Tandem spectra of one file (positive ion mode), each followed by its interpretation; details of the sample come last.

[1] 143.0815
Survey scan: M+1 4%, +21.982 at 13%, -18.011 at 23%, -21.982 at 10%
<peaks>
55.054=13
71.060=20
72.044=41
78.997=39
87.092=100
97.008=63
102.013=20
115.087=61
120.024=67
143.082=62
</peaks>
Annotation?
The ion is C6H11N2O2+. Elutes at 4.1 min. Collision energy 35.
Candidates for C6H10N2O2 [M+H]+, with the chance of each: 0.17 piperazine-1,4-dicarbaldehyde, O=CN1CCN(C=O)CC1; 0.09 2-methyl-3-oxopiperazine-1-carbaldehyde, CC1C(=O)NCCN1C=O; 0.04 Cyclo(-Ala-Ala), CC1NC(=O)C(C)NC1=O; 0.70 something else
Annotated peaks: 55.054 C4H7+ loss of C2H4N2O2; 71.060 C3H7N2+ loss of C3H4O2; 72.044 C3H6NO+ loss of C3H5NO; 87.092 C4H11N2+ loss of C2O2; 115.087 C5H11N2O+ loss of CO; 143.082 precursor

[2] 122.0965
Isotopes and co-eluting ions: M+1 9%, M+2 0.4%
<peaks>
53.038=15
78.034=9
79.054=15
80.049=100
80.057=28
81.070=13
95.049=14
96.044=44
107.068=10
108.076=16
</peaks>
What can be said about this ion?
The ion is C8H12N+. Elutes at 4.0 min. Collision energy 35.
Annotated peaks: 53.038 C4H5+ loss of C4H7N; 78.034 C5H4N+ loss of C3H8; 79.054 C6H7+ loss of C2H5N; 80.049 C5H6N+ loss of C3H6; 81.070 C6H9+ loss of C2H3N

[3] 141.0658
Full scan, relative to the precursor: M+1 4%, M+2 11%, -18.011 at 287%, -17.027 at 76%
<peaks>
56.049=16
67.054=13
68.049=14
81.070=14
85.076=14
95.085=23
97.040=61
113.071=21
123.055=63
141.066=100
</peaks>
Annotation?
The ion is C6H9N2O2+. Elutes at 4.1 min. Collision energy 35.
Annotated peaks: 56.049 C3H6N+ loss of C3H3NO2; 67.054 C5H7+ loss of CH2N2O2; 68.049 C4H6N+ loss of C2H3NO2; 85.076 C4H9N2+ loss of C2O2; 97.040 C4H5N2O+ loss of C2H4O; 113.071 C5H9N2O+ loss of CO; 123.055 C6H7N2O+ loss of H2O; 141.066 precursor

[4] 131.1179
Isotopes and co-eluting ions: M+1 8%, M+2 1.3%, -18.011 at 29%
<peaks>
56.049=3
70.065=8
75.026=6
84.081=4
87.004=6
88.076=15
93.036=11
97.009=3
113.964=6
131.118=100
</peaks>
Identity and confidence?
The ion is C6H15N2O+. Class: Diazinanes. Possibly formed in the source. Elutes at 4.4 min. Collision energy 35.
Annotated peaks: 56.049 C3H6N+ loss of C3H9NO; 70.065 C4H8N+ loss of C2H7NO; 84.081 C5H10N+ loss of CH5NO; 88.076 C4H10NO+ loss of C2H5N; 131.118 precursor

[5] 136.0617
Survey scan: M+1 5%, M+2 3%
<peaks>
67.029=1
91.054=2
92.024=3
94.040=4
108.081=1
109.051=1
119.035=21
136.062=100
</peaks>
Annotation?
Putatively Adenine (C5H5N5, [M+H]+): Nc1ncnc2[nH]cnc12 A positional isomer or stereoisomer could give the same spectrum. Belongs to Organoheterocyclic compounds / Imidazopyrimidines. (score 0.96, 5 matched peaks). Elutes at 4.1 min. Collision energy 35.
Annotated peaks: 67.029 C3H3N2+ loss of C2H3N3; 92.024 C4H2N3+ loss of CH4N2; 94.040 C4H4N3+ loss of CH2N2; 109.051 C4H5N4+ loss of HCN; 119.035 C5H3N4+ loss of NH3; 136.062 precursor

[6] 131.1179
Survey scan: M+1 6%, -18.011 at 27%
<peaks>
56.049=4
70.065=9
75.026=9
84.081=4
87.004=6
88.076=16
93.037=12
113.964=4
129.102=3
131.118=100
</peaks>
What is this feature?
The ion is C6H15N2O+. Class: Diazinanes. Possibly formed in the source. Elutes at 4.2 min. Collision energy 35.
Annotated peaks: 56.049 C3H6N+ loss of C3H9NO; 70.065 C4H8N+ loss of C2H7NO; 84.081 C5H10N+ loss of CH5NO; 88.076 C4H10NO+ loss of C2H5N; 131.118 precursor

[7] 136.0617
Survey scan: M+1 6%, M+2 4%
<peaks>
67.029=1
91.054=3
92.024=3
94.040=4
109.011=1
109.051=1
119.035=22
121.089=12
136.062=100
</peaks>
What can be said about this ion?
The ion is C5H6N5+. Class: Imidazopyrimidines. Elutes at 4.3 min. Collision energy 35.
Annotated peaks: 67.029 C3H3N2+ loss of C2H3N3; 92.024 C4H2N3+ loss of CH4N2; 94.040 C4H4N3+ loss of CH2N2; 109.051 C4H5N4+ loss of HCN; 119.035 C5H3N4+ loss of NH3; 136.062 precursor

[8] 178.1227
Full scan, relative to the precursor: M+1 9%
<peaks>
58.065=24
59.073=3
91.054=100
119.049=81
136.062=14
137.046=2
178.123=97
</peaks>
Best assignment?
The ion is C11H16NO+. Elutes at 4.1 min. Collision energy 35.
Candidates for C11H16NO [M]+, with the chance of each: 0.34 (3-formylphenyl)methyl-trimethylazanium, C[N+](C)(C)Cc1cccc(C=O)c1; 0.27 (2-formylphenyl)methyl-trimethylazanium, C[N+](C)(C)Cc1ccccc1C=O; 0.16 trimethyl(phenacyl)azanium, C[N+](C)(C)CC(=O)c1ccccc1; 0.04 (4-formylphenyl)methyl-trimethylazanium, C[N+](C)(C)Cc1ccc(C=O)cc1; 0.19 something else
Annotated peaks: 58.065 C3H8N+ loss of C8H8O; 91.054 C7H7+ loss of C4H9NO; 119.049 C8H7O+ loss of C3H9N; 178.123 precursor

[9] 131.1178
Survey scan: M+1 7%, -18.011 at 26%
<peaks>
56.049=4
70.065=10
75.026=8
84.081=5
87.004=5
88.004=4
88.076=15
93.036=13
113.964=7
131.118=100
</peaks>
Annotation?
The ion is C6H15N2O+. Class: Diazinanes. Possibly formed in the source. Elutes at 4.3 min. Collision energy 35.
Annotated peaks: 56.049 C3H6N+ loss of C3H9NO; 70.065 C4H8N+ loss of C2H7NO; 84.081 C5H10N+ loss of CH5NO; 88.076 C4H10NO+ loss of C2H5N; 131.118 precursor

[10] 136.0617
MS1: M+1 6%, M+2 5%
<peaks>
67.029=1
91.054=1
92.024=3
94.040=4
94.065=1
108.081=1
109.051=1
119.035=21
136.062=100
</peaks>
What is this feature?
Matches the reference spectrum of Adenine. Formula C5H5N5, ion [M+H]+, structure Nc1ncnc2[nH]cnc12. Isomers are not excluded. (Imidazopyrimidines). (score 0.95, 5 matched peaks). Elutes at 4.1 min. Collision energy 35.
Annotated peaks: 67.029 C3H3N2+ loss of C2H3N3; 92.024 C4H2N3+ loss of CH4N2; 94.040 C4H4N3+ loss of CH2N2; 109.051 C4H5N4+ loss of HCN; 119.035 C5H3N4+ loss of NH3; 136.062 precursor

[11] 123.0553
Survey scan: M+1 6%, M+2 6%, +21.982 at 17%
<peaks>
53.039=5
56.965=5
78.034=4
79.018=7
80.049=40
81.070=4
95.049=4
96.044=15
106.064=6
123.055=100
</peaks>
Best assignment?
Level 3: C6H6N2O | [M+H]+ | Nicotinamide or isomer | c1cncc(C(N)=O)c1 Could also be Isonicotinamide (NC(=O)c1ccncc1). Compound class: Organoheterocyclic compounds > Pyridines and derivatives. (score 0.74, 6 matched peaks). Elutes at 4.2 min. Collision energy 35.
Annotated peaks: 53.039 C4H5+ loss of C2H2N2O; 78.034 C5H4N+ loss of CH3NO; 80.049 C5H6N+ loss of HNCO; 96.044 C5H6NO+ loss of HCN; 123.055 precursor

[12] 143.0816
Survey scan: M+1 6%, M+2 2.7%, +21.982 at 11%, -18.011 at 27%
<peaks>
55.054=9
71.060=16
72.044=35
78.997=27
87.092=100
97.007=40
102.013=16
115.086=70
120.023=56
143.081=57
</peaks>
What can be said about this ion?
The ion is C6H11N2O2+. Elutes at 4.1 min. Collision energy 35.
Candidates for C6H10N2O2 [M+H]+, with the chance of each: 0.17 piperazine-1,4-dicarbaldehyde, O=CN1CCN(C=O)CC1; 0.09 2-methyl-3-oxopiperazine-1-carbaldehyde, CC1C(=O)NCCN1C=O; 0.04 Cyclo(-Ala-Ala), CC1NC(=O)C(C)NC1=O; 0.70 something else
Annotated peaks: 55.054 C4H7+ loss of C2H4N2O2; 71.060 C3H7N2+ loss of C3H4O2; 72.044 C3H6NO+ loss of C3H5NO; 87.092 C4H11N2+ loss of C2O2; 115.086 C5H11N2O+ loss of CO; 143.081 precursor

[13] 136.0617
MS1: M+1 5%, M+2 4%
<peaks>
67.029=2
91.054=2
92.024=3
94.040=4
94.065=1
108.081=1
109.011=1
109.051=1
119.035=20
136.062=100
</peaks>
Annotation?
Putatively Adenine (C5H5N5, [M+H]+): Nc1ncnc2[nH]cnc12. (Organoheterocyclic compounds > Imidazopyrimidines). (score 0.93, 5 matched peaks). Elutes at 4.2 min. Collision energy 35.
Annotated peaks: 67.029 C3H3N2+ loss of C2H3N3; 92.024 C4H2N3+ loss of CH4N2; 94.040 C4H4N3+ loss of CH2N2; 109.051 C4H5N4+ loss of HCN; 119.035 C5H3N4+ loss of NH3; 136.062 precursor

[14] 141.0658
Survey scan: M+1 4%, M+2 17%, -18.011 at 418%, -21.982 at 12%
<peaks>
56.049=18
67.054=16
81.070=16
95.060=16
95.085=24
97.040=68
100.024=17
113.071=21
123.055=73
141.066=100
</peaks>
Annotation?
The ion is C6H9N2O2+. Elutes at 4.1 min. Collision energy 35.
Annotated peaks: 56.049 C3H6N+ loss of C3H3NO2; 67.054 C5H7+ loss of CH2N2O2; 95.060 C5H7N2+ loss of CH2O2; 97.040 C4H5N2O+ loss of C2H4O; 113.071 C5H9N2O+ loss of CO; 123.055 C6H7N2O+ loss of H2O; 141.066 precursor

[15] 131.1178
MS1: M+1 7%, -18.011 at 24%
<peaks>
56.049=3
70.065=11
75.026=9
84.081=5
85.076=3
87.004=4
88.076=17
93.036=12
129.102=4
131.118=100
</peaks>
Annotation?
The ion is C6H15N2O+. Class: Diazinanes. Possibly formed in the source. Elutes at 4.1 min. Collision energy 35.
Annotated peaks: 56.049 C3H6N+ loss of C3H9NO; 70.065 C4H8N+ loss of C2H7NO; 84.081 C5H10N+ loss of CH5NO; 85.076 C4H9N2+ loss of C2H6O; 88.076 C4H10NO+ loss of C2H5N; 131.118 precursor

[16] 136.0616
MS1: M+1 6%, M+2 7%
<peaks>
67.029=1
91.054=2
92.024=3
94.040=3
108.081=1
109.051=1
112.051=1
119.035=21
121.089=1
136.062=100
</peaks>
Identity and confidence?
Adenine, C5H5N5, [M+H]+, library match (level 2). SMILES Nc1ncnc2[nH]cnc12 Isomers are not excluded. Class: Organoheterocyclic compounds > Imidazopyrimidines. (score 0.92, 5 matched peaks). Elutes at 4.2 min. Collision energy 35.
Annotated peaks: 67.029 C3H3N2+ loss of C2H3N3; 92.024 C4H2N3+ loss of CH4N2; 94.040 C4H4N3+ loss of CH2N2; 109.051 C4H5N4+ loss of HCN; 119.035 C5H3N4+ loss of NH3; 136.062 precursor

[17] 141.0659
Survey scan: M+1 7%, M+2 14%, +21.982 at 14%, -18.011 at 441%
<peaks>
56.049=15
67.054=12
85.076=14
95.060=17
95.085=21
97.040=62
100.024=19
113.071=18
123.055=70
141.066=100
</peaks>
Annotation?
The ion is C6H9N2O2+. Elutes at 4.4 min. Collision energy 35.
Annotated peaks: 56.049 C3H6N+ loss of C3H3NO2; 67.054 C5H7+ loss of CH2N2O2; 85.076 C4H9N2+ loss of C2O2; 95.060 C5H7N2+ loss of CH2O2; 97.040 C4H5N2O+ loss of C2H4O; 113.071 C5H9N2O+ loss of CO; 123.055 C6H7N2O+ loss of H2O; 141.066 precursor

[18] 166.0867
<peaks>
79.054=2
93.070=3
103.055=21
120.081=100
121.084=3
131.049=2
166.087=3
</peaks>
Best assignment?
Neutral formula C9H11NO2 ([M+H]+); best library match Phenylalanine, SMILES NC(Cc1ccccc1)C(=O)O. Compound class: Carboxylic acids and derivatives. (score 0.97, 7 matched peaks). Elutes at 4.2 min. Collision energy 35.
Annotated peaks: 79.054 C6H7+ loss of C3H5NO2; 93.070 C7H9+ loss of C2H3NO2; 103.055 C8H7+ loss of CH5NO2; 120.081 C8H10N+ loss of CH2O2; 131.049 C9H7O+ loss of H2O + NH3; 166.087 precursor

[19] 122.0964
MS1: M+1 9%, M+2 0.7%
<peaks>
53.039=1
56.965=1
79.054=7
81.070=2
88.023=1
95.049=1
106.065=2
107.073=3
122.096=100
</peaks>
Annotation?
C8H12N+; most likely C8H11N as [M+H]+. No structure assigned. Class: Pyridines and derivatives. Elutes at 4.2 min. Collision energy 35.
Candidates for C8H11N [M+H]+, with the chance of each: 0.32 2,4,6-Trimethylpyridine, Cc1cc(C)nc(C)c1; 0.06 2,3,6-trimethylpyridine, Cc1ccc(C)c(C)n1; 0.62 something else
Annotated peaks: 53.039 C4H5+ loss of C4H7N; 79.054 C6H7+ loss of C2H5N; 81.070 C6H9+ loss of C2H3N; 106.065 C7H8N+ loss of CH4; 107.073 C7H9N+•; 122.096 precursor

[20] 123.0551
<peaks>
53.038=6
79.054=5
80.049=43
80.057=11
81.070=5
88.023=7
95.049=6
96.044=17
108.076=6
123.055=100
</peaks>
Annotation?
Level 3: C6H6N2O | [M+H]+ | Nicotinamide or isomer | NC(=O)c1cccnc1 Could also be Isonicotinamide (NC(=O)c1ccncc1). Compound class: Organoheterocyclic compounds / Pyridines and derivatives. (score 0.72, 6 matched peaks) Possibly an in-source product of scan 14. Elutes at 4.1 min. Collision energy 35.
Annotated peaks: 53.038 C4H5+ loss of C2H2N2O; 80.049 C5H6N+ loss of HNCO; 96.044 C5H6NO+ loss of HCN; 123.055 precursor

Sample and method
Sample origin: Homo sapiens
Instrument: Thermo Orbitrap Fusion Lumos Tribrid
Material: pre-infusion CD19 CAR-T cells
Clinical group: leukemia
Method: reversed-phase positive mode
Sample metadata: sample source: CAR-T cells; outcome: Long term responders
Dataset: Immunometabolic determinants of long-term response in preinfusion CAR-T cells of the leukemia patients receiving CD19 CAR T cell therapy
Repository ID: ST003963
